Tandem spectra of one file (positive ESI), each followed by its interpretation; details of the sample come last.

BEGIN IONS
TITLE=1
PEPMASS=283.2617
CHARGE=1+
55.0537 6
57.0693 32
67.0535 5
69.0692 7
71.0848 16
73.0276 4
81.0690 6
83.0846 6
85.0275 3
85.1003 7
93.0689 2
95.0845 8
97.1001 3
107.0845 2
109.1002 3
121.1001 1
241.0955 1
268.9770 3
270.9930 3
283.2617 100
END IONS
The ion is C18H35O2+. Estimated probability 1.00. RT = 747 s.
Possible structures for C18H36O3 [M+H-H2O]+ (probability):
- 2-Hydroxyethyl palmitate, CCCCCCCCCCCCCCCC(=O)OCCO, p=0.28
- something else, p=0.72
Annotated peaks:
- 283.2617: C18H35O2+ (precursor)
- 121.1001: C9H13+ (loss of C9H22O2)
- 109.1002: C8H13+ (loss of C10H22O2)
- 107.0845: C8H11+ (loss of C10H24O2)
- 97.1001: C7H13+ (loss of C11H22O2)
- 95.0845: C7H11+ (loss of C11H24O2)
- 93.0689: C7H9+ (loss of C11H26O2)
- 85.1003: C6H13+ (loss of C12H22O2)
- 85.0275: C4H5O2+ (loss of C14H30)
- 83.0846: C6H11+
- 81.0690: C6H9+
- 73.0276: C3H5O2+
- 71.0848: C5H11+
- 69.0692: C5H9+
- 67.0535: C5H7+
- 57.0693: C4H9+
- 55.0537: C4H7+

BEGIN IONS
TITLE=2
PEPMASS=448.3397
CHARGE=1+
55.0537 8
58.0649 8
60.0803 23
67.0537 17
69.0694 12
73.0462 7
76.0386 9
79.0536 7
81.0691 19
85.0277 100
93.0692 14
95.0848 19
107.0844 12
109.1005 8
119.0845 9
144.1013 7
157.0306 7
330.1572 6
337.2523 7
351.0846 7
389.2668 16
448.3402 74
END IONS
Level 3: CAR 20:4 | C27H45NO4 | [M+H]+. RT = 747 s.
Annotated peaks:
- 448.3402: C27H46NO4+ (precursor)
- 389.2668: C24H37O4+ (loss of C3H9N)
- 144.1013: C7H14NO2+
- 119.0845: C9H11+
- 109.1005: C8H13+
- 107.0844: C8H11+
- 95.0848: C7H11+
- 93.0692: C7H9+
- 85.0277: C4H5O2+
- 81.0691: C6H9+
- 79.0536: C6H7+
- 76.0386: C2H6NO2+
- 69.0694: C5H9+
- 67.0537: C5H7+
- 60.0803: C3H10N+
- 58.0649: C3H8N+
- 55.0537: C4H7+

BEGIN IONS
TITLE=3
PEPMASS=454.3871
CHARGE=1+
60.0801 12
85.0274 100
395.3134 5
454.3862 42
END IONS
acylcarnitine; CAR 20:1; C27H51NO4; [M+H]+. RT = 749 s.
Annotated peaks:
- 454.3862: C27H52NO4+ (precursor)
- 395.3134: C24H43O4+ (loss of C3H9N)
- 85.0274: C4H5O2+
- 60.0801: C3H10N+

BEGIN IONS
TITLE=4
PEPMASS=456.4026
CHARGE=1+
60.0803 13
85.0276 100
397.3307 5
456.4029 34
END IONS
acylcarnitine; CAR 20:0; C27H53NO4; [M+H]+. Branching and the place of the chain on the backbone are not determined. RT = 750 s.
Annotated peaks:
- 456.4029: C27H54NO4+ (precursor)
- 85.0276: C4H5O2+
- 60.0803: C3H10N+

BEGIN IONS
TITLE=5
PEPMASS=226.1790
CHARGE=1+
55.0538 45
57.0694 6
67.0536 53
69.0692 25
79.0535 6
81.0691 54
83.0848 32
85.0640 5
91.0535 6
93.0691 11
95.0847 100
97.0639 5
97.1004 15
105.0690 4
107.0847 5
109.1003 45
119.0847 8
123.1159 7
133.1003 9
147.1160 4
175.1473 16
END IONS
The ion is C13H24NO2+. Estimated probability 0.94. RT = 751 s.
Annotated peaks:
- 147.1160: C11H15+ (loss of C2H9NO2)
- 133.1003: C10H13+ (loss of C3H11NO2)
- 123.1159: C9H15+ (loss of C4H9NO2)
- 119.0847: C9H11+ (loss of C4H13NO2)
- 109.1003: C8H13+ (loss of C5H11NO2)
- 107.0847: C8H11+ (loss of C5H13NO2)
- 105.0690: C8H9+ (loss of C5H15NO2)
- 97.1004: C7H13+ (loss of C6H11NO2)
- 97.0639: C6H9O+ (loss of C7H15NO)
- 95.0847: C7H11+ (loss of C6H13NO2)
- 93.0691: C7H9+ (loss of C6H15NO2)
- 91.0535: C7H7+ (loss of C6H17NO2)
- 85.0640: C5H9O+ (loss of C8H15NO)
- 83.0848: C6H11+ (loss of C7H13NO2)
- 81.0691: C6H9+ (loss of C7H15NO2)
- 79.0535: C6H7+ (loss of C7H17NO2)
- 69.0692: C5H9+ (loss of C8H15NO2)
- 67.0536: C5H7+ (loss of C8H17NO2)
- 57.0694: C4H9+ (loss of C9H15NO2)
- 55.0538: C4H7+ (loss of C9H17NO2)

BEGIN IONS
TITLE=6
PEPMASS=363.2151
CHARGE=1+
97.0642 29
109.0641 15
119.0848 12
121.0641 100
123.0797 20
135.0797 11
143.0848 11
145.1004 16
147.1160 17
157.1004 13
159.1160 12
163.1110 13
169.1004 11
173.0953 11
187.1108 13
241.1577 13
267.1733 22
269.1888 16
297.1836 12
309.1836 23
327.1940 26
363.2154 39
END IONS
Level 2: Hydrocortisone | C21H30O5 | [M+H]+ | OC1(C(=O)CO)CCC2C3CCC4=CC(=O)CCC4(C)C3C(O)CC21C. RT = 748 s.
Annotated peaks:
- 363.2154: C21H31O5+ (precursor)
- 327.1940: C21H27O3+ (loss of 2 H2O)
- 309.1836: C21H25O2+ (loss of 3 H2O)
- 297.1836: C20H25O2+ (loss of CH6O3)
- 269.1888: C19H25O+ (loss of C2H6O4)
- 267.1733: C19H23O+ (loss of C2H8O4)
- 241.1577: C17H21O+ (loss of C4H10O4)
- 187.1108: C13H15O+ (loss of C8H16O4)
- 173.0953: C12H13O+ (loss of C9H18O4)
- 169.1004: C13H13+ (loss of C8H18O5)
- 163.1110: C11H15O+
- 159.1160: C12H15+
- 157.1004: C12H13+
- 147.1160: C11H15+
- 145.1004: C11H13+
- 143.0848: C11H11+
- 135.0797: C9H11O+
- 123.0797: C8H11O+
- 121.0641: C8H9O+
- 119.0848: C9H11+
- 109.0641: C7H9O+
- 97.0642: C6H9O+

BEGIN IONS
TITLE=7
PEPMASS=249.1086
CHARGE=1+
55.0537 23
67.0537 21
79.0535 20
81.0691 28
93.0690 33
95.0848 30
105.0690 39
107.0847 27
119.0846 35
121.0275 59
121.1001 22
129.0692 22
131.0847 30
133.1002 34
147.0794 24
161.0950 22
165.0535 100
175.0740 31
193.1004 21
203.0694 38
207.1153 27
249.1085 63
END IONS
The ion is C12H18NaO4+. This ion alone may not settle the call. Estimated probability 0.97. RT = 748 s.
Annotated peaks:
- 249.1085: C12H18NaO4+ (precursor)
- 175.0740: C11H11O2+ (loss of CH7NaO2)
- 165.0535: C9H9O3+ (loss of C3H9NaO)
- 161.0950: C11H13O+ (loss of CH5NaO3)
- 147.0794: C10H11O+ (loss of C2H7NaO3)
- 133.1002: C10H13+ (loss of C2H5NaO4)
- 131.0847: C10H11+ (loss of C2H7NaO4)
- 129.0692: C10H9+ (loss of C2H9NaO4)
- 121.1001: C9H13+ (loss of C3H5NaO4)
- 121.0275: C7H5O2+ (loss of C5H13NaO2)
- 119.0846: C9H11+ (loss of C3H7NaO4)
- 107.0847: C8H11+ (loss of C4H7NaO4)
- 105.0690: C8H9+ (loss of C4H9NaO4)
- 95.0848: C7H11+ (loss of C5H7NaO4)
- 93.0690: C7H9+ (loss of C5H9NaO4)
- 81.0691: C6H9+ (loss of C6H9NaO4)
- 79.0535: C6H7+ (loss of C6H11NaO4)
- 67.0537: C5H7+ (loss of C7H11NaO4)
- 55.0537: C4H7+ (loss of C8H11NaO4)

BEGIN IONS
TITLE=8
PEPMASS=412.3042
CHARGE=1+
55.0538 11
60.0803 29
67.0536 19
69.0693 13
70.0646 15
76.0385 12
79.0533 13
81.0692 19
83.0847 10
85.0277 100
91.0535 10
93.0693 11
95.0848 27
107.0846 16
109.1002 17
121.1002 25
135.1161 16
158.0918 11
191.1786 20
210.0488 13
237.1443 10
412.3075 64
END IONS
Level 3: CAR 16:2;O | C23H41NO5 | [M+H]+. Only the carbons, unsaturation and extra oxygens of the chain are known. RT = 744 s.
Annotated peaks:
- 412.3075: C23H42NO5+ (precursor)
- 191.1786: C14H23+
- 135.1161: C10H15+
- 121.1002: C9H13+
- 109.1002: C8H13+
- 107.0846: C8H11+
- 95.0848: C7H11+
- 93.0693: C7H9+
- 91.0535: C7H7+
- 85.0277: C4H5O2+
- 83.0847: C6H11+
- 81.0692: C6H9+
- 79.0533: C6H7+
- 76.0385: C2H6NO2+
- 70.0646: C4H8N+
- 69.0693: C5H9+
- 67.0536: C5H7+
- 60.0803: C3H10N+
- 55.0538: C4H7+

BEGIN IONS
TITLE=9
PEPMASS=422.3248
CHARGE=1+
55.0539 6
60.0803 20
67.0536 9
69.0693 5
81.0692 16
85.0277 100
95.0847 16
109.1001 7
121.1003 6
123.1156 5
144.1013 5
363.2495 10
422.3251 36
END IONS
acylcarnitine; CAR 18:3; C25H43NO4; [M+H]+. RT = 746 s.
Annotated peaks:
- 422.3251: C25H44NO4+ (precursor)
- 363.2495: C22H35O4+ (loss of C3H9N)
- 144.1013: C7H14NO2+
- 123.1156: C9H15+
- 121.1003: C9H13+
- 109.1001: C8H13+
- 95.0847: C7H11+
- 85.0277: C4H5O2+
- 81.0692: C6H9+
- 69.0693: C5H9+
- 67.0536: C5H7+
- 60.0803: C3H10N+
- 55.0539: C4H7+

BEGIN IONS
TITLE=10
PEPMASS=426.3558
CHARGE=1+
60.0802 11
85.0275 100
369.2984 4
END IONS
The ion is C25H48NO4+. Estimated probability 1.00. RT = 748 s.
Annotated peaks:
- 369.2984: C22H41O4+ (loss of C3H7N)
- 85.0275: C4H5O2+
- 60.0802: C3H10N+

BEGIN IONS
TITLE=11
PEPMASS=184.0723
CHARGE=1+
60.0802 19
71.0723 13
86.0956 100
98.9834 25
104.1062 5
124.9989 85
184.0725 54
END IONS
The ion is C5H15NO4P+. Estimated probability 1.00. RT = 752 s.
Annotated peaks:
- 184.0725: C5H15NO4P+ (precursor)
- 124.9989: C2H6O4P+ (loss of C3H9N)
- 104.1062: C5H14NO+ (loss of HPO3)
- 98.9834: H4O4P+ (loss of C5H11N)
- 86.0956: C5H12N+ (loss of H3PO4)
- 60.0802: C3H10N+ (loss of C2H5O4P)

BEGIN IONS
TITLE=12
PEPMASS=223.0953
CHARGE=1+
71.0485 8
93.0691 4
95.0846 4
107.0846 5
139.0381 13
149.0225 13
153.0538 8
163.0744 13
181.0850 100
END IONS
The ion is C12H15O4+. Estimated probability 1.00. RT = 752 s.
Annotated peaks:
- 181.0850: C10H13O3+ (loss of C2H2O)
- 163.0744: C10H11O2+ (loss of C2H4O2)
- 153.0538: C8H9O3+ (loss of C4H6O)
- 149.0225: C8H5O3+ (loss of C4H10O)
- 139.0381: C7H7O3+ (loss of C5H8O)
- 107.0846: C8H11+ (loss of C4H4O4)
- 95.0846: C7H11+ (loss of C5H4O4)
- 93.0691: C7H9+ (loss of C5H6O4)
- 71.0485: C4H7O+ (loss of C8H8O3)

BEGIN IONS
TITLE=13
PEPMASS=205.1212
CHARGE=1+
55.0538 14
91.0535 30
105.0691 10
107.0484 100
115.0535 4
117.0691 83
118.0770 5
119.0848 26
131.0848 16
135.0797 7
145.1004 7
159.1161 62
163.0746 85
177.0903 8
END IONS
The ion is C13H17O2+. Class: Phenylpropanoic acids. Possibly formed in the source. Estimated probability 1.00. RT = 745 s.
Annotated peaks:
- 177.0903: C11H13O2+ (loss of C2H4)
- 163.0746: C10H11O2+ (loss of C3H6)
- 159.1161: C12H15+ (loss of CH2O2)
- 145.1004: C11H13+ (loss of C2H4O2)
- 135.0797: C9H11O+ (loss of C4H6O)
- 131.0848: C10H11+ (loss of C3H6O2)
- 119.0848: C9H11+ (loss of C4H6O2)
- 117.0691: C9H9+ (loss of C4H8O2)
- 115.0535: C9H7+ (loss of C4H10O2)
- 107.0484: C7H7O+ (loss of C6H10O)
- 105.0691: C8H9+ (loss of C5H8O2)
- 91.0535: C7H7+ (loss of C6H10O2)
- 55.0538: C4H7+ (loss of C9H10O2)

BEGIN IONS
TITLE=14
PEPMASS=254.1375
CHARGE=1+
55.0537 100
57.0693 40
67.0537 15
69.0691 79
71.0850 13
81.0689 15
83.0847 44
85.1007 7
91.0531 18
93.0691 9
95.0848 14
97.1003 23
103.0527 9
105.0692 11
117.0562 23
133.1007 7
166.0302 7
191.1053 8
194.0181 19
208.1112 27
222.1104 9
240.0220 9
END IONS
The ion is C13H20NO4+. Estimated probability 1.00. RT = 745 s.
Annotated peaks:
- 222.1104: C12H16NO3+ (loss of CH4O)
- 191.1053: C12H15O2+ (loss of CH5NO2)
- 133.1007: C10H13+ (loss of C3H7NO4)
- 105.0692: C8H9+ (loss of C5H11NO4)
- 103.0527: C8H7+ (loss of C5H13NO4)
- 97.1003: C7H13+ (loss of C6H7NO4)
- 95.0848: C7H11+ (loss of C6H9NO4)
- 93.0691: C7H9+ (loss of C6H11NO4)
- 91.0531: C7H7+ (loss of C6H13NO4)
- 85.1007: C6H13+ (loss of C7H7NO4)
- 83.0847: C6H11+ (loss of C7H9NO4)
- 81.0689: C6H9+ (loss of C7H11NO4)
- 71.0850: C5H11+ (loss of C8H9NO4)
- 69.0691: C5H9+ (loss of C8H11NO4)
- 67.0537: C5H7+ (loss of C8H13NO4)
- 57.0693: C4H9+ (loss of C9H11NO4)
- 55.0537: C4H7+ (loss of C9H13NO4)

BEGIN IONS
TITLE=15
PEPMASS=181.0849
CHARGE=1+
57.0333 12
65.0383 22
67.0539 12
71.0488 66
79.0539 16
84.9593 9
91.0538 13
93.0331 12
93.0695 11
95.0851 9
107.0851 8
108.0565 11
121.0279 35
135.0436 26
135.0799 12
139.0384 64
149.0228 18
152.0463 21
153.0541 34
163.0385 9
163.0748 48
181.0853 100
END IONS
The ion is C10H13O3+. Possibly formed in the source. Estimated probability 1.00. RT = 752 s.
Annotated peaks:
- 181.0853: C10H13O3+ (precursor)
- 163.0748: C10H11O2+ (loss of H2O)
- 153.0541: C8H9O3+ (loss of C2H4)
- 152.0463: C8H8O3+•
- 139.0384: C7H7O3+ (loss of C3H6)
- 135.0799: C9H11O+ (loss of CH2O2)
- 135.0436: C8H7O2+ (loss of C2H6O)
- 121.0279: C7H5O2+ (loss of C3H8O)
- 108.0565: C7H8O+•
- 107.0851: C8H11+ (loss of C2H2O3)
- 95.0851: C7H11+ (loss of C3H2O3)
- 93.0695: C7H9+ (loss of C3H4O3)
- 93.0331: C6H5O+ (loss of C4H8O2)
- 91.0538: C7H7+ (loss of C3H6O3)
- 79.0539: C6H7+ (loss of C4H6O3)
- 71.0488: C4H7O+ (loss of C6H6O2)
- 67.0539: C5H7+ (loss of C5H6O3)
- 65.0383: C5H5+ (loss of C5H8O3)
- 57.0333: C3H5O+ (loss of C7H8O2)

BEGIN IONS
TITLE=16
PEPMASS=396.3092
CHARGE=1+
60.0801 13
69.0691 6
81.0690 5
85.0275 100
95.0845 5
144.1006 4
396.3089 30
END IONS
[M+H]+ of CAR 16:2, C23H41NO4 (rule-based lipid annotation). Double-bond position and branching are not determined. RT = 745 s.
Annotated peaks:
- 396.3089: C23H42NO4+ (precursor)
- 144.1006: C7H14NO2+
- 95.0845: C7H11+
- 85.0275: C4H5O2+
- 81.0690: C6H9+
- 69.0691: C5H9+
- 60.0801: C3H10N+

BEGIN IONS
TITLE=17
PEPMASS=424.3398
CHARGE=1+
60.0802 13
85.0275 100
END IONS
The ion is C25H46NO4+. Estimated probability 1.00. RT = 747 s.
Annotated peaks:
- 85.0275: C4H5O2+
- 60.0802: C3H10N+

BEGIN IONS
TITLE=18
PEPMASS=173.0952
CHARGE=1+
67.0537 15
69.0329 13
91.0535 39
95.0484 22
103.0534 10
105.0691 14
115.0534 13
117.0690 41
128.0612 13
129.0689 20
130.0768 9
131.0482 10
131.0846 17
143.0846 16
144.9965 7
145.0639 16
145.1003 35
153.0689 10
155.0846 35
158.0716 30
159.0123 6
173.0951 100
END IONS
The ion is C12H13O+. Estimated probability 1.00. RT = 749 s.
Annotated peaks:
- 173.0951: C12H13O+ (precursor)
- 158.0716: C11H10O+•
- 155.0846: C12H11+ (loss of H2O)
- 145.1003: C11H13+ (loss of CO)
- 145.0639: C10H9O+ (loss of C2H4)
- 143.0846: C11H11+ (loss of CH2O)
- 131.0846: C10H11+ (loss of C2H2O)
- 131.0482: C9H7O+ (loss of C3H6)
- 130.0768: C10H10+•
- 129.0689: C10H9+ (loss of C2H4O)
- 128.0612: C10H8+•
- 117.0690: C9H9+ (loss of C3H4O)
- 115.0534: C9H7+ (loss of C3H6O)
- 105.0691: C8H9+ (loss of C4H4O)
- 103.0534: C8H7+ (loss of C4H6O)
- 95.0484: C6H7O+ (loss of C6H6)
- 91.0535: C7H7+ (loss of C5H6O)
- 69.0329: C4H5O+ (loss of C8H8)
- 67.0537: C5H7+ (loss of C7H6O)

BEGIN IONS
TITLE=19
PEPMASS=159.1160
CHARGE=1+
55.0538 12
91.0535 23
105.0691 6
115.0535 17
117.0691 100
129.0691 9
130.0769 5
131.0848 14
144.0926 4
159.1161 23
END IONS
The ion is C12H15+. Possibly formed in the source. Estimated probability 0.99. RT = 745 s.
Annotated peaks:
- 159.1161: C12H15+ (precursor)
- 131.0848: C10H11+ (loss of C2H4)
- 129.0691: C10H9+ (loss of C2H6)
- 117.0691: C9H9+ (loss of C3H6)
- 115.0535: C9H7+ (loss of C3H8)
- 105.0691: C8H9+ (loss of C4H6)
- 91.0535: C7H7+ (loss of C5H8)
- 55.0538: C4H7+ (loss of C8H8)

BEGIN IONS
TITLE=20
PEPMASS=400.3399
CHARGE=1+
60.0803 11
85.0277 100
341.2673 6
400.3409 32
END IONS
The ion is C23H46NO4+. Class: Fatty Acyls. Estimated probability 1.00. RT = 746 s.
Annotated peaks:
- 400.3409: C23H46NO4+ (precursor)
- 341.2673: C20H37O4+ (loss of C3H9N)
- 85.0277: C4H5O2+
- 60.0803: C3H10N+

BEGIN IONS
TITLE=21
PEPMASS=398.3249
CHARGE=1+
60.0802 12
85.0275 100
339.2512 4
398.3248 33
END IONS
acylcarnitine; CAR 16:1; C23H43NO4; [M+H]+. RT = 745 s.
Annotated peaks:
- 398.3248: C23H44NO4+ (precursor)
- 339.2512: C20H35O4+ (loss of C3H9N)
- 85.0275: C4H5O2+
- 60.0802: C3H10N+

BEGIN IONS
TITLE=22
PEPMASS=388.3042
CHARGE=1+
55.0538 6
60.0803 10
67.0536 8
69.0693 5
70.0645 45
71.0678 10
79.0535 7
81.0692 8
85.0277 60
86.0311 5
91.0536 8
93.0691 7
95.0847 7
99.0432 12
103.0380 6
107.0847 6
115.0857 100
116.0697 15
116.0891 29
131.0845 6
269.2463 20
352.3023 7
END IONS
Lipid: CAR 14:0;O (C21H41NO5, [M+H]+). RT = 744 s.
Annotated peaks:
- 269.2463: C17H33O2+ (loss of C4H9NO3)
- 131.0845: C10H11+
- 116.0697: C5H10NO2+
- 107.0847: C8H11+
- 103.0380: C4H7O3+
- 99.0432: C5H7O2+
- 95.0847: C7H11+
- 93.0691: C7H9+
- 91.0536: C7H7+
- 85.0277: C4H5O2+
- 81.0692: C6H9+
- 79.0535: C6H7+
- 70.0645: C4H8N+
- 69.0693: C5H9+
- 67.0536: C5H7+
- 60.0803: C3H10N+
- 55.0538: C4H7+

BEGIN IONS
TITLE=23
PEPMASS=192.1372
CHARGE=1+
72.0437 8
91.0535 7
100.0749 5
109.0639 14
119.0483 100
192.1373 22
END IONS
[M+H]+, C12H17NO, CCN(CC)C(=O)c1cccc(C)c1, DEET [level 2] Isomers are not excluded. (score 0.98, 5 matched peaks). RT = 751 s.
Annotated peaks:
- 192.1373: C12H18NO+ (precursor)
- 119.0483: C8H7O+ (*C(=O)c1cccc(C)c1)
- 109.0639: C7H9O+ (loss of C5H9N)
- 100.0749: C5H10NO+ (*C(=O)N(CC)CC)
- 91.0535: C7H7+ (*c1cccc(C)c1)
- 72.0437: C3H6NO+ (loss of C9H12)

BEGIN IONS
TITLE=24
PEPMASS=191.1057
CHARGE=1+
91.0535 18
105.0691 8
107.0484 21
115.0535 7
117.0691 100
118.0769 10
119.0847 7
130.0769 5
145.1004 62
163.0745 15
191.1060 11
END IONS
The ion is C12H15O2+. Possibly formed in the source. Estimated probability 1.00. RT = 744 s.
Annotated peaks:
- 191.1060: C12H15O2+ (precursor)
- 163.0745: C10H11O2+ (loss of C2H4)
- 145.1004: C11H13+ (loss of CH2O2)
- 119.0847: C9H11+ (loss of C3H4O2)
- 118.0769: C9H10+•
- 117.0691: C9H9+ (loss of C3H6O2)
- 115.0535: C9H7+ (loss of C3H8O2)
- 107.0484: C7H7O+ (loss of C5H8O)
- 105.0691: C8H9+ (loss of C4H6O2)
- 91.0535: C7H7+ (loss of C5H8O2)

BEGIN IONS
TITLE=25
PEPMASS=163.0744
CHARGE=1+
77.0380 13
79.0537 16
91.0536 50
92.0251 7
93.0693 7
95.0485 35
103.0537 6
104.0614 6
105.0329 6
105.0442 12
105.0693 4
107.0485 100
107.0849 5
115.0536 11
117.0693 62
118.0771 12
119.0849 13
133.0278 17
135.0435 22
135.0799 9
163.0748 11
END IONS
The ion is C10H11O2+. Possibly formed in the source. Estimated probability 1.00. RT = 745 s.
Annotated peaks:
- 163.0748: C10H11O2+ (precursor)
- 135.0799: C9H11O+ (loss of CO)
- 135.0435: C8H7O2+ (loss of C2H4)
- 133.0278: C8H5O2+ (loss of C2H6)
- 119.0849: C9H11+ (loss of CO2)
- 118.0771: C9H10+•
- 117.0693: C9H9+ (loss of CH2O2)
- 115.0536: C9H7+ (loss of CH4O2)
- 107.0849: C8H11+ (loss of C2O2)
- 107.0485: C7H7O+ (loss of C3H4O)
- 105.0693: C8H9+ (loss of C2H2O2)
- 105.0329: C7H5O+ (loss of C3H6O)
- 103.0537: C8H7+ (loss of C2H4O2)
- 95.0485: C6H7O+ (loss of C4H4O)
- 93.0693: C7H9+ (loss of C3H2O2)
- 91.0536: C7H7+ (loss of C3H4O2)
- 79.0537: C6H7+ (loss of C4H4O2)
- 77.0380: C6H5+ (loss of C4H6O2)

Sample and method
Organism or sample type: Homo sapiens
Acquired on: Orbitrap Fusion Lumos
Extract: cold ethanol protein precipitation
Method: C18 HSS T3, positive mode
Material: plasma (NIST SRM 1950)
Project: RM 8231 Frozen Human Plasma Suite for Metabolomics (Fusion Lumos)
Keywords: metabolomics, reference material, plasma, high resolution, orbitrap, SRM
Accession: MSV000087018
